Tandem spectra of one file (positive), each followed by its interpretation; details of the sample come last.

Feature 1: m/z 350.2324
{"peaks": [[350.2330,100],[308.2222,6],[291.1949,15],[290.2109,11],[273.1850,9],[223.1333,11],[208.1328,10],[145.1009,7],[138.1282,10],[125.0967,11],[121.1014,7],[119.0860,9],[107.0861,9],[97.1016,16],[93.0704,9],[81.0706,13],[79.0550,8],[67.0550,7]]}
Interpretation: Composition C20H32NO4+; not identified further. CE 27.5.
Peak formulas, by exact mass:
  350.2330 = C20H32NO4+ (precursor)
  308.2222 = C18H30NO3+ loss of C2H2O
  291.1949 = C18H27O3+ loss of C2H5NO
  290.2109 = C18H28NO2+ loss of C2H4O2
  273.1850 = C18H25O2+ loss of C2H7NO2
  223.1333 = C13H19O3+
  208.1328 = C12H18NO2+
  145.1009 = C11H13+
  138.1282 = C9H16N+
  125.0967 = C8H13O+
  121.1014 = C9H13+
  119.0860 = C9H11+
  107.0861 = C8H11+
  97.1016 = C7H13+
  93.0704 = C7H9+
  81.0706 = C6H9+
  79.0550 = C6H7+
  67.0550 = C5H7+

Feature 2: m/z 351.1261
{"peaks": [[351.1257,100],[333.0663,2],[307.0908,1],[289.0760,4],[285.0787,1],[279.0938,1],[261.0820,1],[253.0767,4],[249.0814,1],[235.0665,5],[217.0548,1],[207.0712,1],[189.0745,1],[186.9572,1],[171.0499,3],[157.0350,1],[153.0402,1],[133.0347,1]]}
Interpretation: Unassigned. CE 27.5.

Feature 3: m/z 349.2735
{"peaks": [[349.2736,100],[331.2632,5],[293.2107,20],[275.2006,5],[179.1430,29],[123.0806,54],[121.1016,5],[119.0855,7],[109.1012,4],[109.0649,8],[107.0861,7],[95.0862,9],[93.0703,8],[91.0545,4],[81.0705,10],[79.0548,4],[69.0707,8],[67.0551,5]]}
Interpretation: Likely formula C22H36O3 ([M+H]+, ion C22H37O3+). CE 27.5.
Structure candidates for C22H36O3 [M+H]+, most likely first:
  CCCC=Cc1oc(CCCCCCCCCCC(=O)O)c(C)c1C, p=0.41
  something else, p=0.59
Peak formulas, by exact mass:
  349.2736 = C22H37O3+ (precursor)
  331.2632 = C22H35O2+ loss of H2O
  293.2107 = C18H29O3+ loss of C4H8
  275.2006 = C18H27O2+ loss of C4H10O
  179.1430 = C12H19O+
  123.0806 = C8H11O+
  121.1016 = C9H13+
  119.0855 = C9H11+
  109.1012 = C8H13+
  109.0649 = C7H9O+
  107.0861 = C8H11+
  95.0862 = C7H11+
  93.0703 = C7H9+
  91.0545 = C7H7+
  81.0705 = C6H9+
  79.0548 = C6H7+
  69.0707 = C5H9+
  67.0551 = C5H7+

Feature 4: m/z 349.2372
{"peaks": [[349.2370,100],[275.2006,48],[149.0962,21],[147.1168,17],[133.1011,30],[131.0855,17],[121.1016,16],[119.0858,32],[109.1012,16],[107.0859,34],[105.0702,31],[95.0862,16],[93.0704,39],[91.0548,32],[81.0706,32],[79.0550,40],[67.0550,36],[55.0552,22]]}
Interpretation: Composition C21H33O4+; not identified further. CE 27.5.
Structure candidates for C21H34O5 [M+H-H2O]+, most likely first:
  CCC=CCC1C(=O)C=CC1CCCCCCCC(=O)OCC(O)CO, p=0.38
  something else, p=0.62
Peak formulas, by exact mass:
  349.2370 = C21H33O4+ (precursor)
  275.2006 = C18H27O2+ loss of C3H6O2
  149.0962 = C10H13O+
  147.1168 = C11H15+
  133.1011 = C10H13+
  131.0855 = C10H11+
  121.1016 = C9H13+
  119.0858 = C9H11+
  109.1012 = C8H13+
  107.0859 = C8H11+
  105.0702 = C8H9+
  95.0862 = C7H11+
  93.0704 = C7H9+
  91.0548 = C7H7+
  81.0706 = C6H9+
  79.0550 = C6H7+
  67.0550 = C5H7+
  55.0552 = C4H7+

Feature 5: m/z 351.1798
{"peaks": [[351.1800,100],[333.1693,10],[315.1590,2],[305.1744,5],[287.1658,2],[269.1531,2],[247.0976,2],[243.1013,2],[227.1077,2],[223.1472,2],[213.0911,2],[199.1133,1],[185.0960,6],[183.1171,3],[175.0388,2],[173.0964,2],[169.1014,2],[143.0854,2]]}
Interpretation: Best ion formula, uncertain: C19H27O6+. CE 27.5.
Structure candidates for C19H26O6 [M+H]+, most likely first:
  CC1CC(O)C(=O)C2(C)C1CC1OC(=O)CC3C(C)C(=O)C(O)C2C13, p=0.17
  Eurycolactone E, CC1=CC(O)C(O)C2(C)C1CC(=O)C1(C)C3C(=O)OC(C3C)C(O)C12, p=0.14
  eurycomalide A, CC1CC(O)C(O)C2(C)C1=CC(=O)C1(C)C3C(=O)OC(C3C)C(O)C21, p=0.08
  something else, p=0.61
Peak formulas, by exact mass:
  351.1800 = C19H27O6+ (precursor)
  333.1693 = C19H25O5+ loss of H2O
  315.1590 = C19H23O4+ loss of 2 H2O
  305.1744 = C18H25O4+ loss of CH2O2
  269.1531 = C18H21O2+ loss of CH6O4
  247.0976 = C14H15O4+
  185.0960 = C13H13O+
  183.1171 = C14H15+
  175.0388 = C10H7O3+
  173.0964 = C12H13O+
  169.1014 = C13H13+
  143.0854 = C11H11+

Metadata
Organism listed for the study: Taxus wallichiana var. chinensis
Acquired on: Q Exactive
Title: Reference metabolome of Taxus wallichiana var. chinensis, several tissues, redundant spectra removed
